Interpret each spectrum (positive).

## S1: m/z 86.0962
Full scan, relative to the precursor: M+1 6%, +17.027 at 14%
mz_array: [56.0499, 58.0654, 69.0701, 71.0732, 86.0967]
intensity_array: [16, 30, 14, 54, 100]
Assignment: Composition C5H12N+; not identified further. Elutes at 20.1 min. Energy setting: 53.
Assigned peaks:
- 56.0499 = C3H6N+
- 58.0654 = C3H8N+
- 69.0701 = C5H9+
- 86.0967 = C5H12N+ (precursor)

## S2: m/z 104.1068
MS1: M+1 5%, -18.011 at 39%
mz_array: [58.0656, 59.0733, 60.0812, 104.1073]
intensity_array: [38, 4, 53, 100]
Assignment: C5H14NO, seen as [M]+; assigned to Choline, C[N+](C)(C)CCO. Class: Organonitrogen compounds. Elutes at 19.9 min. Energy setting: 53.
Candidates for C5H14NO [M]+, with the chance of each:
- Choline, C[N+](C)(C)CCO 92%
- something else 8%
Assigned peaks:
- 58.0656 = C3H8N+ dimethyliminium
- 60.0812 = C3H10N+ protonated trimethylamine
- 104.1073 = C5H14NO+ (precursor)

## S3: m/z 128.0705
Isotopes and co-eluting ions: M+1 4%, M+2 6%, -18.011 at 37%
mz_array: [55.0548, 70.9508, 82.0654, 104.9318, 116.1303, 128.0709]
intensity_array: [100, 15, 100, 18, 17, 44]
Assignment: Composition C6H10NO2+; not identified further. Elutes at 20.4 min. Energy setting: 53.
Candidates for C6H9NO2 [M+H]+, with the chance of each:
- 2,3,4,5-tetrahydropyridine-2-carboxylic acid, O=C(O)C1CCCC=N1 27%
- 4-Methylene-proline, C=C1CNC(C(=O)O)C1 9%
- Baikiain, O=C(O)C1CC=CCN1 5%
- something else 59%
Assigned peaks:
- 55.0548 = C4H7+
- 82.0654 = C5H8N+
- 128.0709 = C6H10NO2+ (precursor)

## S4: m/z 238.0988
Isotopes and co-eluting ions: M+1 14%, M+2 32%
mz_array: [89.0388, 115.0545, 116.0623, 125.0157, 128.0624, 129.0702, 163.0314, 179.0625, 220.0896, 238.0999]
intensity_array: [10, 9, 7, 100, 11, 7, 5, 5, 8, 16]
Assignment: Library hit: Ketamine; C13H16ClNO; [M+H]+; CNC1(c2ccccc2Cl)CCCCC1=O. Compound class: Benzenoids > Benzene and substituted derivatives. Elutes at 20.3 min. Energy setting: 53.
Assigned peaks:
- 89.0388 = C7H5+
- 115.0545 = C9H7+
- 125.0157 = C7H6Cl+ chlorobenzyl
- 128.0624 = C10H8+•
- 129.0702 = C10H9+
- 163.0314 = C10H8Cl+
- 238.0999 = C13H17ClNO+ (precursor)

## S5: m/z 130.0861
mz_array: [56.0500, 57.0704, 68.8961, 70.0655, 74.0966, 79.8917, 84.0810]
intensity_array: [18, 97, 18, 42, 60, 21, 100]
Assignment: Likely formula C6H11NO2 ([M+H]+, ion C6H12NO2+). Elutes at 19.8 min. Energy setting: 53.
Candidates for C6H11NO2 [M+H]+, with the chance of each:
- 2-iminohexanoic acid, CCCCC(=N)C(=O)O 4%
- 2-imino-3-methylpentanoic acid, CCC(C)C(=N)C(=O)O 4%
- Pipecolic acid, O=C(O)C1CCCCN1 3%
- something else 89%
Assigned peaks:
- 56.0500 = C3H6N+
- 57.0704 = C4H9+
- 70.0655 = C4H8N+
- 74.0966 = C4H12N+
- 84.0810 = C5H10N+

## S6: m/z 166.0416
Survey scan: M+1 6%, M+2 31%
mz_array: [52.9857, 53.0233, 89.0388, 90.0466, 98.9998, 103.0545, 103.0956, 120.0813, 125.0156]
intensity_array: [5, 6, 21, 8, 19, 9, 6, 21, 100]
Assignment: Composition C9H9ClN+; not identified further. Class: Benzene and substituted derivatives. Elutes at 20.3 min. Energy setting: 53.
Assigned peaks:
- 89.0388 = C7H5+
- 98.9998 = C5H4Cl+
- 103.0545 = C8H7+
- 125.0156 = C7H6Cl+

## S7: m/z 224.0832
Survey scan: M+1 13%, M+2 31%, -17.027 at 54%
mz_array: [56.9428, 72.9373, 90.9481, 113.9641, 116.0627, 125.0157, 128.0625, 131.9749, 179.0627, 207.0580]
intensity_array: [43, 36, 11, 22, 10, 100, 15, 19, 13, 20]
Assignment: Composition C12H15ClNO+; not identified further. Class: Benzene and substituted derivatives. Elutes at 20.2 min. Energy setting: 53.
Assigned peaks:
- 116.0627 = C9H8+•
- 125.0157 = C7H6Cl+
- 128.0625 = C10H8+•
- 179.0627 = C11H12Cl+
- 207.0580 = C12H12ClO+

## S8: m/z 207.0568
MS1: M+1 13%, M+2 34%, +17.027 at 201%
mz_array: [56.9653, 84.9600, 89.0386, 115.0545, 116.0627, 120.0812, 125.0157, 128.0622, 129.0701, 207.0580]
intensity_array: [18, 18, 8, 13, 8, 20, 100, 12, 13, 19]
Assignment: Formula only (level 4): ion C12H12ClO+; adduct uncertain. Elutes at 20.0 min. Energy setting: 53.
Assigned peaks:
- 89.0386 = C7H5+
- 115.0545 = C9H7+
- 125.0157 = C7H6Cl+
- 128.0622 = C10H8+•
- 129.0701 = C10H9+
- 207.0580 = C12H12ClO+ (precursor)

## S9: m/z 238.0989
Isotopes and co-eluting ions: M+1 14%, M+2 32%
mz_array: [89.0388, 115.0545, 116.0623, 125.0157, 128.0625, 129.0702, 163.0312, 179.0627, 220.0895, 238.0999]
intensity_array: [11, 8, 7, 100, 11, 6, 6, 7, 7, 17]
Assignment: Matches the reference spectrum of Ketamine. Formula C13H16ClNO, ion [M+H]+, structure CNC1(c2ccccc2Cl)CCCCC1=O. (Benzenoids > Benzene and substituted derivatives). Elutes at 19.9 min. Energy setting: 53.
Assigned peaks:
- 89.0388 = C7H5+
- 115.0545 = C9H7+
- 125.0157 = C7H6Cl+ chlorobenzyl
- 128.0625 = C10H8+•
- 129.0702 = C10H9+
- 163.0312 = C10H8Cl+
- 238.0999 = C13H17ClNO+ (precursor)

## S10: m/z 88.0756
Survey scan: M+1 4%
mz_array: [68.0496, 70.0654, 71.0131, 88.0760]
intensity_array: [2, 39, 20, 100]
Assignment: Likely formula C4H9NO ([M+H]+, ion C4H10NO+). Elutes at 20.0 min. Energy setting: 53.
Candidates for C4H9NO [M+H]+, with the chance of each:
- 2-(1-Aziridinyl)ethanol, OCCN1CC1 17%
- pyrrolidin-3-ol, OC1CCNC1 6%
- Morpholine, C1COCCN1 6%
- 3-aminobutan-2-one, CC(=O)C(C)N 4%
- something else 67%
Assigned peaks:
- 70.0654 = C4H8N+
- 88.0760 = C4H10NO+ (precursor)

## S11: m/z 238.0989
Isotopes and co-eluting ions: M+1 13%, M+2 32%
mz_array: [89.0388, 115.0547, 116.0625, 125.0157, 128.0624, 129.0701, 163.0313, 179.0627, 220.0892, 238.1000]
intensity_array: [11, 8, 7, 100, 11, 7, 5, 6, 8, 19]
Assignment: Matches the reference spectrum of Ketamine. Formula C13H16ClNO, ion [M+H]+, structure CNC1(c2ccccc2Cl)CCCCC1=O. Belongs to Benzene and substituted derivatives. Elutes at 20.7 min. Energy setting: 53.
Assigned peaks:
- 89.0388 = C7H5+
- 115.0547 = C9H7+
- 125.0157 = C7H6Cl+ chlorobenzyl
- 128.0624 = C10H8+•
- 129.0701 = C10H9+
- 163.0313 = C10H8Cl+
- 238.1000 = C13H17ClNO+ (precursor)

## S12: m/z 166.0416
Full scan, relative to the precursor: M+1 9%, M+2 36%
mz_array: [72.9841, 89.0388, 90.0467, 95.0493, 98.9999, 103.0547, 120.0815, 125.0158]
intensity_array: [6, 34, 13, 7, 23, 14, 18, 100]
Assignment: Composition C9H9ClN+; not identified further. Class: Benzene and substituted derivatives. Elutes at 19.9 min. Energy setting: 53.
Assigned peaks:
- 72.9841 = C3H2Cl+
- 89.0388 = C7H5+
- 90.0467 = C7H6+•
- 98.9999 = C5H4Cl+
- 103.0547 = C8H7+
- 125.0158 = C7H6Cl+

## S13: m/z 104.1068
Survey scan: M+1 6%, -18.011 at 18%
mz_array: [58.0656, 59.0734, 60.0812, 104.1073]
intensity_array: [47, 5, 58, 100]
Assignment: C5H14NO, seen as [M]+; assigned to Choline, C[N+](C)(C)CCO. Class: Organonitrogen compounds. Elutes at 20.7 min. Energy setting: 53.
Candidates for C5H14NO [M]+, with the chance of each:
- Choline, C[N+](C)(C)CCO 92%
- something else 8%
Assigned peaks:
- 58.0656 = C3H8N+ dimethyliminium
- 60.0812 = C3H10N+ protonated trimethylamine
- 104.1073 = C5H14NO+ (precursor)

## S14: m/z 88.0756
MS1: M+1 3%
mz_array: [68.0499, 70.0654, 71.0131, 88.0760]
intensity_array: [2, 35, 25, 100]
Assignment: Likely formula C4H9NO ([M+H]+, ion C4H10NO+). Elutes at 20.4 min. Energy setting: 53.
Candidates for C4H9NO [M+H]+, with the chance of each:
- 2-(1-Aziridinyl)ethanol, OCCN1CC1 17%
- pyrrolidin-3-ol, OC1CCNC1 6%
- Morpholine, C1COCCN1 6%
- 3-aminobutan-2-one, CC(=O)C(C)N 4%
- something else 67%
Assigned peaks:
- 70.0654 = C4H8N+
- 88.0760 = C4H10NO+ (precursor)

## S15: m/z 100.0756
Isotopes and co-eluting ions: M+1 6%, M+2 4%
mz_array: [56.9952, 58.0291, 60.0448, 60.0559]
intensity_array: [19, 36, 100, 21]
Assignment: Composition C5H10NO+; not identified further. Elutes at 20.4 min. Energy setting: 53.
Assigned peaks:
- 58.0291 = C2H4NO+
- 60.0448 = C2H6NO+

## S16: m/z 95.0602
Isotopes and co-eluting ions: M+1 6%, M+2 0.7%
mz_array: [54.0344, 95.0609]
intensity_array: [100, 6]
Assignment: Composition C5H7N2+; not identified further. Elutes at 20.2 min. Energy setting: 53.
Assigned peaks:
- 54.0344 = C3H4N+
- 95.0609 = C5H7N2+ (precursor)

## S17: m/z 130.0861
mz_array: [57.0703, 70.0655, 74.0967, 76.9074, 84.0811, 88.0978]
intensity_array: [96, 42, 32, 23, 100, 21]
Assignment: Likely formula C6H11NO2 ([M+H]+, ion C6H12NO2+). Elutes at 20.6 min. Energy setting: 53.
Candidates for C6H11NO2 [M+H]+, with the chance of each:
- 2-iminohexanoic acid, CCCCC(=N)C(=O)O 4%
- 2-imino-3-methylpentanoic acid, CCC(C)C(=N)C(=O)O 4%
- Pipecolic acid, O=C(O)C1CCCCN1 3%
- something else 89%
Assigned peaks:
- 57.0703 = C4H9+
- 70.0655 = C4H8N+
- 74.0967 = C4H12N+
- 84.0811 = C5H10N+

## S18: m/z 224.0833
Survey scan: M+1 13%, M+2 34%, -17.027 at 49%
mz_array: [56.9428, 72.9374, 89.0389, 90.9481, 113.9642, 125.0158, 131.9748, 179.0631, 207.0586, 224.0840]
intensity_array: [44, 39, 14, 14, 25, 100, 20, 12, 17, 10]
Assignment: Composition C12H15ClNO+; not identified further. Class: Benzene and substituted derivatives. Elutes at 19.8 min. Energy setting: 53.
Assigned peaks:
- 89.0389 = C7H5+
- 125.0158 = C7H6Cl+
- 179.0631 = C11H12Cl+
- 207.0586 = C12H12ClO+
- 224.0840 = C12H15ClNO+ (precursor)

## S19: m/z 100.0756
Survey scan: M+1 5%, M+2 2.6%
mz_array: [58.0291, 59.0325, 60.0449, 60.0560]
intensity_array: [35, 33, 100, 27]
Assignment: Composition C5H10NO+; not identified further. Elutes at 20.0 min. Energy setting: 53.
Assigned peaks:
- 58.0291 = C2H4NO+
- 60.0449 = C2H6NO+

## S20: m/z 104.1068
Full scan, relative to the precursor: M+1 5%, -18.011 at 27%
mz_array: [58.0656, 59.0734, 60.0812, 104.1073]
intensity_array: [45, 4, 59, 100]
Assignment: C5H14NO, seen as [M]+; assigned to Choline, C[N+](C)(C)CCO. Class: Organonitrogen compounds. Elutes at 20.3 min. Energy setting: 53.
Candidates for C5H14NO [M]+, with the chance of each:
- Choline, C[N+](C)(C)CCO 92%
- something else 8%
Assigned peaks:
- 58.0656 = C3H8N+ dimethyliminium
- 60.0812 = C3H10N+ protonated trimethylamine
- 104.1073 = C5H14NO+ (precursor)

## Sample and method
Sample origin: Rattus norvegicus
Instrument: Thermo Q Exactive Orbitrap
Study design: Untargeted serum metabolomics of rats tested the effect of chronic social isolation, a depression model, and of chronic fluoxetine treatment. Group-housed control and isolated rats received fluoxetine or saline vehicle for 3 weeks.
Run details: material: serum; time: 3 weeks treatment; treatment: fluoxetine; dose: 15 mg/kg/day; health: control (group housed)
Data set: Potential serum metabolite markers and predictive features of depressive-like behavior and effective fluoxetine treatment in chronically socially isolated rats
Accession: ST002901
